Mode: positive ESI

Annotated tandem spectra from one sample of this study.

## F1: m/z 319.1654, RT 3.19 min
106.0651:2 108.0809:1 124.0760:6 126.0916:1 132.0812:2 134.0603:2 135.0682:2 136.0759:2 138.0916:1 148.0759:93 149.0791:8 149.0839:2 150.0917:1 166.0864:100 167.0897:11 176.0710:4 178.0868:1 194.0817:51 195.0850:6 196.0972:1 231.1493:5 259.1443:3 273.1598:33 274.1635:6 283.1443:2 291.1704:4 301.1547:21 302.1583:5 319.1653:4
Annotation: Ion formula C17H23N2O4+; adduct and structure open.

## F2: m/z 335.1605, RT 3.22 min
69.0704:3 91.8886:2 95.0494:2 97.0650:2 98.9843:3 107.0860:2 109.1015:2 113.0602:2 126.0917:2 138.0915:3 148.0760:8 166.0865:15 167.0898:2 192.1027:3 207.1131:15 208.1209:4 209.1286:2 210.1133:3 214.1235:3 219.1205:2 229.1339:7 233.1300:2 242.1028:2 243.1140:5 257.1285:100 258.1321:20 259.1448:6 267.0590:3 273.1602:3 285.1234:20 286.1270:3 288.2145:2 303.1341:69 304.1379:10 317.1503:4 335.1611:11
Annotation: Ion C17H23N2O5+, likely [M+H]+ of C17H22N2O5; structure open.

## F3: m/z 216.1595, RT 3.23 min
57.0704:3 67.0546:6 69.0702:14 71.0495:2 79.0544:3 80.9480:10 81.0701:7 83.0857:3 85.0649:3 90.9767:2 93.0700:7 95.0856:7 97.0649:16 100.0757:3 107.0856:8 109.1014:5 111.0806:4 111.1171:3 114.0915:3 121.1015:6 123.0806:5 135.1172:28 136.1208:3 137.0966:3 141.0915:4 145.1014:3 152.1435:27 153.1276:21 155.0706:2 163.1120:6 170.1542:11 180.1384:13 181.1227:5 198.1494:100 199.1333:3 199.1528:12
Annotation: Ion C11H22NO3+, likely [M+H]+ of C11H21NO3; structure open.
Structure candidates for C11H21NO3 [M+H]+, most likely first: 11-amino-11-oxoundecanoic acid, NC(=O)CCCCCCCCCC(=O)O (in silico) 0.19; 11-amino-2-oxoundecanoic acid, NCCCCCCCCCC(=O)C(=O)O 0.03; none of these 0.78

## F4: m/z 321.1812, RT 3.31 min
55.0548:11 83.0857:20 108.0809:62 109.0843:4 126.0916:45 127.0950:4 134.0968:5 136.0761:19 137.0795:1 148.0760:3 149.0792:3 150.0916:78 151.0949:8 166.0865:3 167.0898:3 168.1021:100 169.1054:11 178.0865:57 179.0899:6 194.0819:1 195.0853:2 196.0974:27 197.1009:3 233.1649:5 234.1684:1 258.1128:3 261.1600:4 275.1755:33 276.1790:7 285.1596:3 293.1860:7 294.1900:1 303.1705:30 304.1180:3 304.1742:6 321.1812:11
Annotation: Ion C17H25N2O4+, likely [M+H]+ of C17H24N2O4; structure open.

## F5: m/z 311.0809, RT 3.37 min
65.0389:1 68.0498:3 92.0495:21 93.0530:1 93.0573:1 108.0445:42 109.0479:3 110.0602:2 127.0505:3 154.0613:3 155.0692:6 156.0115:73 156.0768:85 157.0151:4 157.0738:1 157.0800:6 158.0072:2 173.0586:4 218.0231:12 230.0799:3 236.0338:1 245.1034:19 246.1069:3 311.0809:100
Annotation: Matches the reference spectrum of Sulfadimethoxine. Formula C12H14N4O4S, ion [M+H]+, structure COc1cc(NS(=O)(=O)c2ccc(N)cc2)nc(OC)n1. Ambiguous: Sulfadoxine (COc1ncnc(NS(=O)(=O)c2ccc(N)cc2)c1OC) fits too.

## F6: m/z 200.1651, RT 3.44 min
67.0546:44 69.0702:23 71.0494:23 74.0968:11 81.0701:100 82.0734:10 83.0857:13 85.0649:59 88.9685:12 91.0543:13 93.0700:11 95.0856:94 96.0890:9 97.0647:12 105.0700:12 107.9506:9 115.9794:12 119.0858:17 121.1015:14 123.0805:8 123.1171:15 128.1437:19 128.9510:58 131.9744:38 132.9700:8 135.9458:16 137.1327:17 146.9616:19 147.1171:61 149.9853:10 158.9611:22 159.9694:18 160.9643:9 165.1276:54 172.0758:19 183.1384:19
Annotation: Ion formula C11H22NO2+; adduct and structure open.

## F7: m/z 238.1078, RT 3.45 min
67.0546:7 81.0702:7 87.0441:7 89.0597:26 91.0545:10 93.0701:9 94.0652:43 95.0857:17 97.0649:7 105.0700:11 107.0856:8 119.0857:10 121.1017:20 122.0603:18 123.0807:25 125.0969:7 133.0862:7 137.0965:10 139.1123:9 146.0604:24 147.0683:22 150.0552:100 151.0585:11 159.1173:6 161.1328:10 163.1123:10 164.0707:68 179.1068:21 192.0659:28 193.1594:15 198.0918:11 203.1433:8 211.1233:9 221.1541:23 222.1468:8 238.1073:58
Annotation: Ion C12H16NO4+, likely [M+H]+ of C12H15NO4; structure open.

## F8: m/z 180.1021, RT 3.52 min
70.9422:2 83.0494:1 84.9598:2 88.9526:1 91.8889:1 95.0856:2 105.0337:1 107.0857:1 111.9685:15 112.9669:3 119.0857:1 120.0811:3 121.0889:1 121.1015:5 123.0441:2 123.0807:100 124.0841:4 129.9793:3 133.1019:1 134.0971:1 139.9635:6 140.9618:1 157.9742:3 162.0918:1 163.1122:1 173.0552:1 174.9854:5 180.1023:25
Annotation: Ion formula C10H14NO2+; adduct and structure open.

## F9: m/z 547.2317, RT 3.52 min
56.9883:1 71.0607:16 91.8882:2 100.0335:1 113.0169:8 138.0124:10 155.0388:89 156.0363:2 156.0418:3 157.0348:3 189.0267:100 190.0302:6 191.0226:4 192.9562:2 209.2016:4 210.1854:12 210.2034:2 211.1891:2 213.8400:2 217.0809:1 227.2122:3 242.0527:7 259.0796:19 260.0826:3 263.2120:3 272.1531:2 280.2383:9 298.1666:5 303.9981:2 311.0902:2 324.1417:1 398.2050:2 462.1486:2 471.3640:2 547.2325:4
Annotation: Not annotated.

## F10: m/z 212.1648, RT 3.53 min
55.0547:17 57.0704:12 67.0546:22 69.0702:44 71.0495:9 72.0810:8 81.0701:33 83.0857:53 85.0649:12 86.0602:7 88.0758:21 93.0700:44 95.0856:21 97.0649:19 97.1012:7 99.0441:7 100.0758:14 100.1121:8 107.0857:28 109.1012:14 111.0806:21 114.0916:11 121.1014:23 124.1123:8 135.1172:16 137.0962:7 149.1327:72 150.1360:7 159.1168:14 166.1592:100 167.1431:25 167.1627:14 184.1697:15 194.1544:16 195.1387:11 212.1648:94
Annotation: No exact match. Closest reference: Dodecanedioic acid, O=C(O)CCCCCCCCCCC(=O)O ([M+H-H2O]+ 213.1485), shifted by -0.9840 (+HN -O). That gives C12H22NO2+. The scaffold is a hypothesis.

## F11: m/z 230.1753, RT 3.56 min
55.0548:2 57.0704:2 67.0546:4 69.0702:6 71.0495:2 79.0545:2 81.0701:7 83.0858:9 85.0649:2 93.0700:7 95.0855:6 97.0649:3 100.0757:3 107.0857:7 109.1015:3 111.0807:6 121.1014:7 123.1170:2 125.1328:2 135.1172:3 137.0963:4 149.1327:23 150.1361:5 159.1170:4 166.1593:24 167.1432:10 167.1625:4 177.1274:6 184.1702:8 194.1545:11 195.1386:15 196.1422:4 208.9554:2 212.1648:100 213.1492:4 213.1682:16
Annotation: Ion C12H24NO3+, likely [M+H]+ of C12H23NO3; structure open.
Structure candidates for C12H23NO3 [M+H]+, most likely first: 12-amino-12-oxododecanoic acid, NC(=O)CCCCCCCCCCC(=O)O (in silico) 0.21; none of these 0.79

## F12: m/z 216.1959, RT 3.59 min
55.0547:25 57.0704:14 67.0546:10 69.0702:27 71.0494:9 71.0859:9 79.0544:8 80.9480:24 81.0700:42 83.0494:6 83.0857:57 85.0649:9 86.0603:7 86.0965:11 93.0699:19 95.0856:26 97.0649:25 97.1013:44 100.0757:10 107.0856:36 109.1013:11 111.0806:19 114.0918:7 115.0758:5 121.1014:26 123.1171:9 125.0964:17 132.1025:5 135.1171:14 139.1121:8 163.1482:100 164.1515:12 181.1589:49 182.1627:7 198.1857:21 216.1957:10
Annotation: Ion formula C12H26NO2+; adduct and structure open. Likely class: Fatty Acyls.

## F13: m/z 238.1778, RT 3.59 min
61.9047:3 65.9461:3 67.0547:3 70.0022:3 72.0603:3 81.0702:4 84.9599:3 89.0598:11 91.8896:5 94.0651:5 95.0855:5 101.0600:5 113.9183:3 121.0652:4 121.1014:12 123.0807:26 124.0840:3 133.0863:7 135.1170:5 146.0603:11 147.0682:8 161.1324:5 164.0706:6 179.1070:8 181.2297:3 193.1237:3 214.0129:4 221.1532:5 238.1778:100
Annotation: Ion formula C12H25NNaO2+; adduct and structure open. This ion alone may not settle the call.

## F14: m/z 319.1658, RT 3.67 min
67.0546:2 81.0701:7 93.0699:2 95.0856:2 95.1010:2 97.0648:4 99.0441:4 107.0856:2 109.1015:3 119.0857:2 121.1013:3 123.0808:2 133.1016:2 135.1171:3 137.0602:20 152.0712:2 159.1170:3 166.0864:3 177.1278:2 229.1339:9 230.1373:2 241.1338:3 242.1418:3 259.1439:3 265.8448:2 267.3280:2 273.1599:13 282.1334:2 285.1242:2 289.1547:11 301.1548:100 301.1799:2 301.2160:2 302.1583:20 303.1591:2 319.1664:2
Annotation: Ion C17H23N2O4+, likely [M+H]+ of C17H22N2O4; structure open.

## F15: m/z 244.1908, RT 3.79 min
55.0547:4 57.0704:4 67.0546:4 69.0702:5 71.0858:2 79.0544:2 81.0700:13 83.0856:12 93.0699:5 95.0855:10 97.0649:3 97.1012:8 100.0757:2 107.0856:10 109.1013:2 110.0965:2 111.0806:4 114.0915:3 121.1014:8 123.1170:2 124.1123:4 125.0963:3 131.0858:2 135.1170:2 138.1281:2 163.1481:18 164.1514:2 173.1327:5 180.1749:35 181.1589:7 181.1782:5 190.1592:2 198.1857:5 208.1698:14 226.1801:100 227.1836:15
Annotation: Ion C13H26NO3+, likely [M+H]+ of C13H25NO3; structure open.
Structure candidates for C13H25NO3 [M+H]+, most likely first: 13-amino-13-oxotridecanoic acid, NC(=O)CCCCCCCCCCCC(=O)O (in silico) 0.21; none of these 0.79

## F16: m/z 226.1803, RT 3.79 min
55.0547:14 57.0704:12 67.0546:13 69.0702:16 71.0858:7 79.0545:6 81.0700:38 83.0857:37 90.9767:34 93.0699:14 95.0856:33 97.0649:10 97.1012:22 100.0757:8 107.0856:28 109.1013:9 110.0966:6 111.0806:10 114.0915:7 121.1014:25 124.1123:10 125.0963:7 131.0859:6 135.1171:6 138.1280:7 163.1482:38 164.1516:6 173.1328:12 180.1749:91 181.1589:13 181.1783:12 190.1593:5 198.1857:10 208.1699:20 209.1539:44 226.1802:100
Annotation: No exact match. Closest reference: FA 13:1;O2 ([M+H-H2O]+ 227.1642), shifted by -0.9840 (+HN -O). That gives C13H24NO2+. The link is tentative. Possibly an in-source product of F15.

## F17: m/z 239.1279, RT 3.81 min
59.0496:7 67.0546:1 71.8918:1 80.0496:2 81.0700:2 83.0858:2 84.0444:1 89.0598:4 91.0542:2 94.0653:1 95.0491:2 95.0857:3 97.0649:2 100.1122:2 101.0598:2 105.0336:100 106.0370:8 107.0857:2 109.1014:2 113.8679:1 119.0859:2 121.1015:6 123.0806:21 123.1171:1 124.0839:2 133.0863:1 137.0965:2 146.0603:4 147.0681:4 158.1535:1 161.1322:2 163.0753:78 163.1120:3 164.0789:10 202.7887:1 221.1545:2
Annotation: Ion C13H19O4+, likely [M+H]+ of C13H18O4; structure open.
Structure candidates for C13H18O4 [M+H]+, most likely first: 2-[2-(2-methoxyethoxy)ethoxy]-1-phenylethanone, COCCOCCOCC(=O)c1ccccc1 0.14; 1-(2-hydroxypropoxy)propan-2-yl benzoate, CC(O)COCC(C)OC(=O)c1ccccc1 0.09; none of these 0.77

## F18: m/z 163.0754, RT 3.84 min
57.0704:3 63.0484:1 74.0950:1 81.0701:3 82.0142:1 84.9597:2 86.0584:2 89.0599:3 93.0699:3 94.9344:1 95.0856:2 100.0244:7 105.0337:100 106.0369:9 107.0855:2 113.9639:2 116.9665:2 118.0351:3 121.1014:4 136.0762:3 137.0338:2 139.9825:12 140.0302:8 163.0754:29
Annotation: Ion formula C10H11O2+; adduct and structure open. Possibly formed in the source.
